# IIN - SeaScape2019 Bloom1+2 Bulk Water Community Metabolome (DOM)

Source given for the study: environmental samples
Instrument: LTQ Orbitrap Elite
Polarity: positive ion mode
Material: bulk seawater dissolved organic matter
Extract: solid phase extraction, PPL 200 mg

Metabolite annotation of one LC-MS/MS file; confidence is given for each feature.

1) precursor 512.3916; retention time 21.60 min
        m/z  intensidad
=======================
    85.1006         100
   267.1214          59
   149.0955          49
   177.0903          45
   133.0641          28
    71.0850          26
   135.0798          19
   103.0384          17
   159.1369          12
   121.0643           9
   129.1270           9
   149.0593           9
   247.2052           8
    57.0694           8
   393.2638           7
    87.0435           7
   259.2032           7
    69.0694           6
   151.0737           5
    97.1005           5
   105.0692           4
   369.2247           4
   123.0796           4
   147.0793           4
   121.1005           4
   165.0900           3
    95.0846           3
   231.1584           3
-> The ion is C29H54NO6+.

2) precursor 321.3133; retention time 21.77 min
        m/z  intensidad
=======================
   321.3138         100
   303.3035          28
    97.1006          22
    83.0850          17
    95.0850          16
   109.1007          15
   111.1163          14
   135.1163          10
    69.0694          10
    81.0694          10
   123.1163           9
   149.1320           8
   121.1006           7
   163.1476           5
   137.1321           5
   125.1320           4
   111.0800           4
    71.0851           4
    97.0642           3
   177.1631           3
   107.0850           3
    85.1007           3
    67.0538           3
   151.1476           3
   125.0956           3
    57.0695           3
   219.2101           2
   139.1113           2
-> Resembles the [M+H-H2O]+ spectrum of FA 18:1 (m/z 265.2526); the precursor differs by +C4H8. Ion formula C22H41O+. Most simply C4H8 more (longer chain), position undetermined.

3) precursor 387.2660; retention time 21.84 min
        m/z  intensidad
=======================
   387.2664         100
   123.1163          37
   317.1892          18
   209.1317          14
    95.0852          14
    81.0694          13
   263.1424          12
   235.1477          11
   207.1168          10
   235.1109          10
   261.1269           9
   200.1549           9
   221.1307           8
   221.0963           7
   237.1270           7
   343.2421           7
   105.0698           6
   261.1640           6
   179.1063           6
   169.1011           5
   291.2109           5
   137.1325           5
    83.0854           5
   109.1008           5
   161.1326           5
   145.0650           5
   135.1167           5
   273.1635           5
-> Level 4: C28H35O+.

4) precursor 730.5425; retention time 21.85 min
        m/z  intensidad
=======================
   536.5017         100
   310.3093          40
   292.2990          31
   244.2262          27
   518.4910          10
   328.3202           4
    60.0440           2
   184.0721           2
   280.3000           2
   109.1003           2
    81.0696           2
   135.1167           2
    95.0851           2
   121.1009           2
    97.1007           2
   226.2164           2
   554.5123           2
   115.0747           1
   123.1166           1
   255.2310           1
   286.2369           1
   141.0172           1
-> Likely formula C40H75NO10 ([M+H]+, ion C40H76NO10+).
Chance of each structure for C40H75NO10 [M+H]+: CCCCCCC=CCCCCCCCCCC(O)C(COC1OC(C(=O)O)C(O)C(O)C1O)NC(=O)C(O)CCCCCCCCCCCC 0.45 | other 0.55

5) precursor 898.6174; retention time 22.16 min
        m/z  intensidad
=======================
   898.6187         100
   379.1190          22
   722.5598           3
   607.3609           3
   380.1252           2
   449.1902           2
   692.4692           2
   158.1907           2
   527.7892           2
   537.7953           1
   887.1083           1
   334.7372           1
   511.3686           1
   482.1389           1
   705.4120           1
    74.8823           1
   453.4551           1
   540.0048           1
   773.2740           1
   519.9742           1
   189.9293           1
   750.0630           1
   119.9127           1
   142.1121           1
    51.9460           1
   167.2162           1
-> Unassigned.

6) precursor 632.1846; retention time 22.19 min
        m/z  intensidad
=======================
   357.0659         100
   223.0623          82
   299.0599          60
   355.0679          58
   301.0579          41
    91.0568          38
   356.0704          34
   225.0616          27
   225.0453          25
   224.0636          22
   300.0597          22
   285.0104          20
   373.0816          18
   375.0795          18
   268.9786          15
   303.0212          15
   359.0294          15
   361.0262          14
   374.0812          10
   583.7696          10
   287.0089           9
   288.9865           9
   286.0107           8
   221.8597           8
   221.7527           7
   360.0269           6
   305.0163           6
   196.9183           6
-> Unassigned.

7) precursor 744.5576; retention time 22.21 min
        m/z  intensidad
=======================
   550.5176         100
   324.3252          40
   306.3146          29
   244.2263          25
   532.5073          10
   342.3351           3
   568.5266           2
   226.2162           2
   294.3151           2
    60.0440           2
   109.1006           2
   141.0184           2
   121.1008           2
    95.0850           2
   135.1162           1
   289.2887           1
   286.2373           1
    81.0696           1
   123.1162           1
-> Likely formula C41H77NO10 ([M+H]+, ion C41H78NO10+). Class: Sphingolipids.
Chance of each structure for C41H77NO10 [M+H]+: CCCCCCCCCCCCC(O)C(=O)NC(COC1OC(C(=O)O)C(O)C(O)C1O)C(O)CCCCCCCCCC1CC1CCCCCC 0.50 | other 0.50

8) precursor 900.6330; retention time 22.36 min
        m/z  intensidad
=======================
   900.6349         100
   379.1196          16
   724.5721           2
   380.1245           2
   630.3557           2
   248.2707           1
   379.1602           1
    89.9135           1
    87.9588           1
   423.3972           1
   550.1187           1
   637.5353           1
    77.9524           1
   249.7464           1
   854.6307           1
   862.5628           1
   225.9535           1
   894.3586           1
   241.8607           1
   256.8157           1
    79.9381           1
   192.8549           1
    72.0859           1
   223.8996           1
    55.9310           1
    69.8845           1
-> [M+Na]+ of Hex2Cer 35:0;O2, C47H91NO13. This ion alone may not settle the call.

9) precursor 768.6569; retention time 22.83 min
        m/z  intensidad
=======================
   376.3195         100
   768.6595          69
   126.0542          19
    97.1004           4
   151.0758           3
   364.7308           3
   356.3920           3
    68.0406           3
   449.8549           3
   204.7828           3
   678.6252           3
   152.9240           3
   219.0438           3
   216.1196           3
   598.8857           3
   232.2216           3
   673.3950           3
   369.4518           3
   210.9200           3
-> No confident match or formula.

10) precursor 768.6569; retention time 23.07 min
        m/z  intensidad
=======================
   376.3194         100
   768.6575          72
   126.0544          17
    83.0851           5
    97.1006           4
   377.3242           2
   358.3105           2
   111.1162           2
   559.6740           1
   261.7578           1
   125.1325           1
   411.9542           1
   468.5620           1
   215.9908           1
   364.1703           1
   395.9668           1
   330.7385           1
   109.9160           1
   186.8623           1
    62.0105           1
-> Not annotated.

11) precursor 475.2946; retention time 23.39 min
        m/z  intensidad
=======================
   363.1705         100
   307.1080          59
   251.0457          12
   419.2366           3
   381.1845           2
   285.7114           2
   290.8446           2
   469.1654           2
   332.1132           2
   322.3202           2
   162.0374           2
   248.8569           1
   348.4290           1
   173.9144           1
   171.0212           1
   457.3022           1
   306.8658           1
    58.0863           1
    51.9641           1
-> Likely formula C28H43O4P ([M+H]+, ion C28H44O4P+).
Chance of each structure for C28H43O4P [M+H]+: bis(2,4-ditert-butylphenyl) hydrogen phosphate, CC(C)(C)c1ccc(OP(=O)(O)Oc2ccc(C(C)(C)C)cc2C(C)(C)C)c(C(C)(C)C)c1 0.58 | other 0.42

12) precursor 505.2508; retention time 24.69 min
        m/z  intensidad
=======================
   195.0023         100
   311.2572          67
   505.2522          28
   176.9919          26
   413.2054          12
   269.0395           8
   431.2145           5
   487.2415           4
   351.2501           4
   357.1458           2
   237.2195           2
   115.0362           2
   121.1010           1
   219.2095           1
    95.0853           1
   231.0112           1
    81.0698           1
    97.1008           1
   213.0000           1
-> [M+Na]+ of LPG 16:1, C22H43O9P.
